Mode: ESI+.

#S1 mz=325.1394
[86.097,107 [C5H12N+] 215.106,59 [C14H15O2+] 215.974,243 262.106,70 265.119,89 [C13H17N2O4+] 275.104,88 [C14H15N2O4+] 279.135,102 [C14H19N2O4+] 280.118,75 [C14H18NO5+] 290.102,83 [C15H16NO5+] 293.113,188 [C14H17N2O5+] 307.092,51 307.130,333 [C15H19N2O5+] 308.112,106 325.140,999 [C15H21N2O6+ precursor]]
Identity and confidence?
Ion formula C15H21N2O6+; adduct and structure open. (p = 0.98). RT = 3.0 min

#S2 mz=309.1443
[102.055,58 [C4H8NO2+] 120.081,104 [C8H10N+] 136.076,65 [C8H10NO+] 180.102,160 [C10H14NO2+] 221.128,76 [C12H17N2O2+] 245.011,46 246.113,43 [C14H16NO3+] 249.123,136 [C13H17N2O3+] 264.123,80 [C14H18NO4+] 277.118,77 291.098,101 291.134,200 [C15H19N2O4+] 292.117,66 309.144,999 [C15H21N2O5+ precursor]]
Identity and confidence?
Ion formula C15H21N2O5+; adduct and structure open. (p = 1.00). RT = 3.0 min

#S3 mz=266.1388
[206.081,53 [C11H12NO3+] 206.118,50 [C12H16NO2+] 216.066,43 216.102,37 219.196,86 220.096,53 220.133,46 [C13H18NO2+] 234.076,67 234.112,141 [C13H16NO3+] 238.108,31 248.091,112 248.128,999 [C14H18NO3+] 252.087,40 266.139,732 [C14H20NO4+ precursor]]
Best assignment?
Ion formula C14H20NO4+; adduct and structure open. (p = 1.00). RT = 3.1 min

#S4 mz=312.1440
[74.024,112 [C2H4NO2+] 80.050,57 [C5H6N+] 88.040,61 [C3H6NO2+] 95.086,89 [C7H11+] 161.096,112 [C11H13O+] 175.112,57 [C12H15O+] 193.122,128 [C12H17O2+] 202.123,59 [C13H16NO+] 203.107,63 [C13H15O2+] 220.133,104 [C13H18NO2+] 248.128,147 [C14H18NO3+] 266.139,628 [C14H20NO4+] 294.133,73 [C15H20NO5+] 312.144,999 [C15H22NO6+ precursor]]
Best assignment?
3-Pyrrolidineacetic acid, 2-carboxy-4-[(1Z,3E,5R)-5-carboxy-1-methyl-1,3-hexadien-1-yl]-, (2S,3S,4S)-, C15H21NO6, [M+H]+, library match (level 2). SMILES CC(=CC=CC(C)C(=O)O)C1CNC(C(=O)O)C1CC(=O)O. RT = 3.1 min

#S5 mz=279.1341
[86.097,999 [C5H12N+] 120.081,83 [C8H10N+] 124.076,24 166.086,122 [C9H12NO2+] 188.094,35 203.118,166 [C12H15N2O+] 219.102,26 233.128,70 [C13H17N2O2+] 234.112,47 [C13H16NO3+] 247.108,596 [C13H15N2O3+] 261.087,25 261.124,75 [C14H17N2O3+] 262.108,44 [C14H16NO4+] 279.134,813 [C14H19N2O4+ precursor]]
Best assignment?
Ion formula C14H19N2O4+; adduct and structure open. (p = 0.94). RT = 3.1 min

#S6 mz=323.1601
[84.045,188 [C4H6NO+] 116.071,26 120.081,999 [C8H10N+] 121.065,64 [C8H9O+] 131.049,33 144.066,94 [C6H10NO3+] 163.075,61 [C10H11O2+] 180.102,885 [C10H14NO2+] 186.092,40 [C12H12NO+] 246.113,61 [C14H16NO3+] 305.114,22 305.151,19 306.134,97 [C16H20NO5+] 323.160,200 [C16H23N2O5+ precursor]]
Identity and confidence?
Ion formula C16H23N2O5+; adduct and structure open. (p = 1.00). RT = 3.1 min

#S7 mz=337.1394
[163.148,63 [C12H19+] 191.143,38 [C13H19O+] 259.108,68 [C14H15N2O3+] 260.092,58 [C14H14NO4+] 274.107,41 [C15H16NO4+] 277.119,94 [C14H17N2O4+] 287.103,43 [C15H15N2O4+] 291.136,63 305.113,288 [C15H17N2O5+] 319.093,42 319.130,284 [C16H19N2O5+] 319.166,66 320.112,69 337.140,999 [C16H21N2O6+ precursor]]
What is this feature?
Best ion formula, uncertain: C16H21N2O6+. (p = 0.81). RT = 3.1 min

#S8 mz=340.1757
[80.050,64 [C5H6N+] 88.040,53 [C3H6NO2+] 166.086,90 [C9H12NO2+] 181.110,50 202.123,265 [C13H16NO+] 206.118,74 [C12H16NO2+] 220.133,80 [C13H18NO2+] 226.107,79 [C11H16NO4+] 230.117,89 [C14H16NO2+] 262.144,260 [C15H20NO3+] 280.154,613 [C15H22NO4+] 322.129,68 322.164,141 340.176,999 [C17H26NO6+ precursor]]
What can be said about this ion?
Likely formula C17H25NO6 ([M+H]+, ion C17H26NO6+). (p = 0.91). RT = 3.2 min

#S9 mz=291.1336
[93.070,33 [C7H9+] 185.096,28 [C13H13O+] 215.118,220 [C13H15N2O+] 216.034,195 231.101,28 231.113,75 [C13H15N2O2+] 245.129,54 [C14H17N2O2+] 246.113,52 [C14H16NO3+] 259.107,78 [C14H15N2O3+] 263.164,32 273.088,55 273.124,124 [C15H17N2O3+] 274.107,47 [C15H16NO4+] 291.134,999 [C15H19N2O4+ precursor]]
Which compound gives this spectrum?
Ion formula C15H19N2O4+; adduct and structure open. (p = 0.98). RT = 3.2 min

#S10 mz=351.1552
[273.124,37 [C15H17N2O3+] 274.107,36 [C15H16NO4+] 291.135,50 [C15H19N2O4+] 292.118,59 [C15H18NO5+] 301.118,74 [C16H17N2O4+] 305.113,36 [C15H17N2O5+] 305.151,52 315.122,34 319.129,207 [C16H19N2O5+] 333.108,104 333.146,188 333.182,35 334.127,43 351.155,999 [C17H23N2O6+ precursor]]
What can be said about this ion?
Ion formula C17H23N2O6+; adduct and structure open. (p = 0.97). RT = 3.2 min

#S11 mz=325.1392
[124.076,82 [C7H10NO+] 190.086,112 [C11H12NO2+] 191.081,263 [C10H11N2O2+] 208.097,217 [C11H14NO3+] 247.108,72 [C13H15N2O3+] 261.111,71 262.108,74 [C14H16NO4+] 265.119,72 [C13H17N2O4+] 275.103,366 [C14H15N2O4+] 279.136,105 293.113,268 [C14H17N2O5+] 307.130,492 [C15H19N2O5+] 308.113,139 [C15H18NO6+] 325.141,999 [C15H21N2O6+ precursor]]
Which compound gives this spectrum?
Ion formula C15H21N2O6+; adduct and structure open. (p = 1.00). RT = 3.4 min

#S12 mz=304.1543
[82.066,75 [C5H8N+] 105.034,40 [C7H5O+ benzoyl] 108.081,18 [C7H10N+] 119.050,18 [C8H7O+] 150.092,41 [C9H12NO+] 182.118,777 [C10H16NO2+ from *C1CC2CCC(C1C(=O)OC)N2C] 226.087,13 268.190,26 269.101,13 272.126,30 286.107,14 286.144,16 301.688,13 304.154,999 [C17H22NO4+ precursor]]
What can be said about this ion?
C17H21NO4, seen as [M+H]+. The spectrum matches Cocaine, COC(=O)C1C(OC(=O)c2ccccc2)CC2CCC1N2C (MSI level 2). RT = 3.4 min

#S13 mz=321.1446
[108.045,250 [C6H6NO+] 122.060,83 [C7H8NO+] 138.055,132 [C7H8NO2+] 140.071,286 [C7H10NO2+] 150.055,152 [C8H8NO2+] 182.081,737 [C9H12NO3+] 215.107,51 [C14H15O2+] 261.125,53 289.082,57 289.118,125 [C15H17N2O4+] 303.098,63 303.138,122 304.117,53 321.146,999 [C16H21N2O5+ precursor]]
Annotation?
Ion formula C16H21N2O5+; adduct and structure open. (p = 0.97). RT = 3.6 min

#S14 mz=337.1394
[203.107,53 [C13H15O2+] 216.762,192 231.102,60 [C14H15O3+] 232.097,50 [C13H14NO3+] 245.117,79 263.104,57 [C13H15N2O4+] 273.111,91 277.120,102 [C14H17N2O4+] 287.103,55 [C15H15N2O4+] 291.137,83 305.114,225 [C15H17N2O5+] 319.129,223 [C16H19N2O5+] 320.113,77 [C16H18NO6+] 337.141,999 [C16H21N2O6+ precursor]]
Best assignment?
Ion formula C16H21N2O6+; adduct and structure open. (p = 0.99). RT = 3.6 min

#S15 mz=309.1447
[84.045,143 [C4H6NO+] 120.081,999 [C8H10N+] 121.065,62 [C8H9O+] 130.050,56 [C5H8NO3+] 163.075,67 [C10H11O2+] 180.102,840 [C10H14NO2+] 186.092,75 [C12H12NO+] 215.896,85 232.097,47 [C13H14NO3+] 246.112,44 [C14H16NO3+] 277.120,44 [C14H17N2O4+] 291.137,52 292.118,108 [C15H18NO5+] 309.146,313 [C15H21N2O5+ precursor]]
What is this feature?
Ion formula C15H21N2O5+; adduct and structure open. (p = 1.00). RT = 3.6 min

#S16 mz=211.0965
[109.065,468 [C7H9O+] 111.044,302 [C6H7O2+] 119.086,119 [C9H11+] 123.081,152 [C8H11O+] 133.065,106 [C9H9O+] 147.080,294 [C10H11O+] 151.075,658 [C9H11O2+] 153.055,463 [C8H9O3+] 165.091,999 [C10H13O2+] 175.076,113 [C11H11O2+] 179.070,118 [C10H11O3+] 183.102,165 [C10H15O3+] 193.086,773 [C11H13O3+] 211.096,496 [C11H15O4+ precursor]]
Which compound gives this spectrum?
Likely formula C11H14O4 ([M+H]+, ion C11H15O4+). (p = 0.85). RT = 3.7 min

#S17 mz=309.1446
[175.112,73 [C12H15O+] 189.092,78 [C12H13O2+] 203.107,82 [C13H15O2+] 217.086,77 [C13H13O3+] 231.102,88 [C14H15O3+] 236.116,87 [C12H16N2O3+•] 245.117,94 249.124,85 [C13H17N2O3+] 263.140,78 [C14H19N2O3+] 277.119,218 [C14H17N2O4+] 291.121,80 291.137,169 292.118,147 [C15H18NO5+] 309.145,999 [C15H21N2O5+ precursor]]
Annotation?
Ion formula C15H21N2O5+; adduct and structure open. (p = 0.96). RT = 3.7 min

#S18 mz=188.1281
[79.055,13 83.086,21 93.070,149 [C7H9+] 95.050,57 [C6H7O+] 100.076,15 107.086,90 [C8H11+] 111.081,76 [C7H11O+] 125.096,15 128.071,18 128.079,28 135.081,412 [C9H11O+] 153.091,999 [C9H13O2+] 171.102,544 [C9H15O3+] 188.128,15 [C9H18NO3+ precursor]]
What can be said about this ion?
Likely formula C9H14O3 ([M+NH4]+, ion C9H18NO3+). (p = 0.96). RT = 3.7 min.
Possible structures for C9H14O3 [M+NH4]+ (probability): 5-(4-oxopentyl)oxolan-2-one, CC(=O)CCCC1CCC(=O)O1: 22% | 6-(3-oxobutyl)oxan-2-one, CC(=O)CCC1CCCC(=O)O1: 4% | not listed: 74%

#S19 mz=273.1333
[81.070,76 [C6H9+] 101.060,283 [C5H9O2+] 109.065,327 [C7H9O+] 111.044,272 [C6H7O2+] 121.101,162 [C9H13+] 123.081,125 [C8H11O+] 123.117,76 [C9H15+] 127.076,400 [C7H11O2+] 139.112,279 [C9H15O+] 157.122,90 [C9H17O2+] 167.107,182 [C10H15O2+] 169.086,999 [C9H13O3+] 185.118,97 [C10H17O3+] 227.128,154 [C12H19O4+]]
What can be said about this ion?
Likely formula C13H20O6 ([M+H]+, ion C13H21O6+). (p = 0.90). RT = 3.7 min

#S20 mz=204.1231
[84.045,219 [C4H6NO+] 95.050,194 [C6H7O+] 98.061,160 [C5H8NO+] 126.055,635 [C6H8NO2+] 126.063,202 127.076,378 [C7H11O2+] 138.055,999 [C7H8NO2+] 144.066,438 [C6H10NO3+] 155.070,439 [C8H11O3+] 168.066,259 169.086,368 [C9H13O3+] 176.107,221 186.076,223 187.097,159 [C9H15O4+]]
Identity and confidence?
Ion formula C9H18NO4+; adduct and structure open. (p = 0.95). RT = 3.8 min

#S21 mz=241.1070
[107.086,338 [C8H11+] 121.101,271 [C9H13+] 123.081,999 [C8H11O+] 125.096,727 [C8H13O+] 139.076,321 [C8H11O2+] 163.076,329 [C10H11O2+] 167.070,261 [C9H11O3+] 177.091,308 [C11H13O2+] 181.086,726 [C10H13O3+] 195.102,343 [C11H15O3+] 223.096,472 [C12H15O4+] 223.108,367 223.133,582 241.107,670 [C12H17O5+ precursor]]
Identity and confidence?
Likely formula C12H16O5 ([M+H]+, ion C12H17O5+). (p = 0.80). RT = 3.8 min

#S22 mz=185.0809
[84.960,59 97.065,509 [C6H9O+] 111.044,326 [C6H7O2+] 117.980,70 125.060,999 [C7H9O2+] 139.075,82 [C8H11O2+] 143.070,37 153.055,281 [C8H9O3+] 157.086,150 [C8H13O3+] 161.970,39 167.027,111 167.070,66 [C9H11O3+] 172.006,474 185.081,79 [C9H13O4+ precursor]]
What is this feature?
Ion formula C9H13O4+; adduct and structure open. (p = 1.00). RT = 3.8 min

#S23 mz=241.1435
[99.045,207 [C5H7O2+] 107.086,345 [C8H11+] 121.101,244 [C9H13+] 123.081,472 [C8H11O+] 125.096,999 [C8H13O+] 139.075,404 [C8H11O2+] 163.075,327 [C10H11O2+] 177.091,247 [C11H13O2+] 181.086,428 [C10H13O3+] 195.102,240 [C11H15O3+] 223.096,284 223.108,298 223.133,597 [C13H19O3+] 241.144,336 [C13H21O4+ precursor]]
Which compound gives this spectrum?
Likely formula C13H20O4 ([M+H]+, ion C13H21O4+). (p = 0.94). RT = 3.8 min

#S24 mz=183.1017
[71.050,92 [C4H7O+] 79.055,135 [C6H7+] 95.086,91 [C7H11+] 99.044,999 [C5H7O2+] 113.964,492 119.086,196 [C9H11+] 123.081,259 [C8H11O+] 131.974,276 137.096,562 [C9H13O+] 141.959,144 154.990,97 159.969,197 165.091,900 [C10H13O2+] 183.102,402 [C10H15O3+ precursor]]
Annotation?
Likely formula C10H14O3 ([M+H]+, ion C10H15O3+). (p = 0.81). RT = 3.8 min

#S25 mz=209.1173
[81.034,50 [C5H5O+] 95.050,877 [C6H7O+] 109.065,51 [C7H9O+] 121.065,52 [C8H9O+] 127.075,97 [C7H11O2+] 135.080,47 [C9H11O+] 149.060,47 [C9H9O2+] 149.096,129 [C10H13O+] 151.075,999 [C9H11O2+] 163.075,53 [C10H11O2+] 163.112,37 191.070,49 191.107,61 [C12H15O2+] 209.117,106 [C12H17O3+ precursor]]
Best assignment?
Ion formula C12H17O3+; adduct and structure open. (p = 0.99). RT = 3.8 min

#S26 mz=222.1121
[148.076,19 [C9H10NO+] 148.112,15 [C10H14N+] 162.055,27 [C9H8NO2+] 162.091,28 [C10H12NO+] 176.071,31 [C10H10NO2+] 176.107,62 [C11H14NO+] 177.091,15 [C11H13O2+] 190.050,16 190.086,20 [C11H12NO2+] 194.082,30 [C10H12NO3+] 194.118,360 [C11H16NO2+] 204.065,37 204.102,66 [C12H14NO2+] 222.112,999 [C12H16NO3+ precursor]]
Best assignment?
Likely formula C12H15NO3 ([M+H]+, ion C12H16NO3+). (p = 0.74). RT = 3.8 min

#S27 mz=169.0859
[79.055,68 [C6H7+] 81.070,148 [C6H9+] 95.050,305 [C6H7O+] 95.086,312 [C7H11+] 105.070,121 [C8H9+] 107.086,30 109.065,431 [C7H9O+] 111.044,54 [C6H7O2+] 123.081,999 [C8H11O+] 127.075,56 [C7H11O2+] 133.065,59 [C9H9O+] 141.091,77 [C8H13O2+] 151.075,501 [C9H11O2+] 169.086,742 [C9H13O3+ precursor]]
Identity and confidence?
Ion formula C9H13O3+; adduct and structure open. (p = 1.00). RT = 3.9 min

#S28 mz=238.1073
[121.065,50 [C8H9O+] 124.076,93 [C7H10NO+] 136.076,34 [C8H10NO+] 154.086,48 [C8H12NO2+] 164.071,70 [C9H10NO2+] 178.086,207 [C10H12NO2+] 192.102,38 [C11H14NO2+] 196.990,31 206.081,201 [C11H12NO3+] 220.060,31 220.097,90 [C12H14NO3+] 220.133,47 220.933,47 238.107,999 [C12H16NO4+ precursor]]
Identity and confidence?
Likely formula C12H15NO4 ([M+H]+, ion C12H16NO4+). (p = 0.74). RT = 3.9 min

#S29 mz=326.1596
[74.024,113 95.086,162 [C7H11+] 161.096,71 [C11H13O+] 175.112,134 [C12H15O+] 193.122,100 [C12H17O2+] 202.123,69 [C13H16NO+] 203.107,149 [C13H15O2+] 230.118,59 [C14H16NO2+] 248.128,129 [C14H18NO3+] 266.139,92 [C14H20NO4+] 280.154,307 [C15H22NO4+] 294.133,73 308.149,72 [C16H22NO5+] 326.160,999 [C16H24NO6+ precursor]]
Best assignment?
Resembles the [M+H]+ spectrum of 3-Pyrrolidineacetic acid, 2-carboxy-4-[(1Z,3E,5R)-5-carboxy-1-methyl-1,3-hexadien-1-yl]-, (2S,3S,4S)- (CC(=CC=CC(C)C(=O)O)C1CNC(C(=O)O)C1CC(=O)O, m/z 312.1442); the precursor differs by +CH2. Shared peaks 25, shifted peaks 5. That gives C16H23NO6 ([M+H]+). Treat the relationship as a lead only. RT = 3.9 min

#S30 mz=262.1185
[69.071,20 [C5H9+] 86.097,33 [C5H12N+] 149.035,22 [C7H5N2O2+] 173.107,20 [C11H13N2+] 199.087,9 [C12H11N2O+] 202.061,46 [C10H8N3O2+] 216.113,18 [C12H14N3O+] 216.899,26 216.912,12 217.097,195 [C12H13N2O2+] 220.072,124 [C10H10N3O3+] 234.124,110 [C12H16N3O2+] 244.108,8 [C13H14N3O2+] 262.118,999 [C13H16N3O3+ precursor]]
Annotation?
Neutral formula C13H15N3O3 ([M+H]+); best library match Imazapyr, SMILES CC(C)C1(C)N=C(c2ncccc2C(=O)O)NC1=O. RT = 4.0 min

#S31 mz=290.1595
[101.060,196 [C5H9O2+] 109.065,118 [C7H9O+] 111.044,119 [C6H7O2+] 121.101,63 [C9H13+] 127.076,270 [C7H11O2+] 139.112,149 [C9H15O+] 167.107,176 [C10H15O2+] 169.086,999 [C9H13O3+] 185.117,164 [C10H17O3+] 227.128,392 [C12H19O4+] 237.112,72 [C13H17O4+] 255.123,95 [C13H19O5+] 273.133,305 [C13H21O6+] 290.159,175 [C13H24NO6+ precursor]]
Best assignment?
Likely formula C13H20O6 ([M+NH4]+, ion C13H24NO6+). (p = 0.92). RT = 4.0 min.
Possible structures for C13H20O6 [M+NH4]+ (probability): 6,8-dioxotridecanedioic acid, O=C(O)CCCCC(=O)CC(=O)CCCCC(=O)O: 5% | CCC1CC(=O)OC(C)CC(=O)OC(C)CC(=O)O1: 3% | CC(C)(CC(=O)CC(=O)CC(C)(C)C(=O)O)C(=O)O (in silico): 3% | not listed: 89%

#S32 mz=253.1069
[147.081,62 [C10H11O+] 165.091,56 [C10H13O2+] 175.075,79 [C11H11O2+] 177.091,78 [C11H13O2+] 179.070,72 [C10H11O3+] 193.086,214 [C11H13O3+] 207.102,140 [C12H15O3+] 211.097,999 [C11H15O4+] 215.008,151 215.021,76 221.081,85 [C12H13O4+] 235.096,79 [C13H15O4+] 235.133,49 253.107,872 [C13H17O5+ precursor]]
What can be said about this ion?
Ion formula C13H17O5+; adduct and structure open. (p = 1.00). RT = 4.0 min

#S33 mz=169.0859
[79.055,35 [C6H7+] 81.070,288 [C6H9+] 95.050,109 [C6H7O+] 95.086,37 109.065,999 [C7H9O+] 111.044,123 [C6H7O2+] 112.076,38 123.081,303 [C8H11O+] 127.075,41 [C7H11O2+] 137.023,73 137.060,27 [C8H9O2+] 141.091,38 151.075,70 [C9H11O2+] 169.086,144 [C9H13O3+ precursor]]
What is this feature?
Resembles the [M+H-H2O]+ spectrum of Vanylglycol (COc1cc(C(O)CO)ccc1O, m/z 167.0703); the precursor differs by +H2. 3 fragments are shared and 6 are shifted. That gives C9H13O3+. The link is tentative. RT = 4.1 min

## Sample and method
Source given for the study: Synechococcus and Environmental
Mass spectrometer: Q-Exactive HF
Preparation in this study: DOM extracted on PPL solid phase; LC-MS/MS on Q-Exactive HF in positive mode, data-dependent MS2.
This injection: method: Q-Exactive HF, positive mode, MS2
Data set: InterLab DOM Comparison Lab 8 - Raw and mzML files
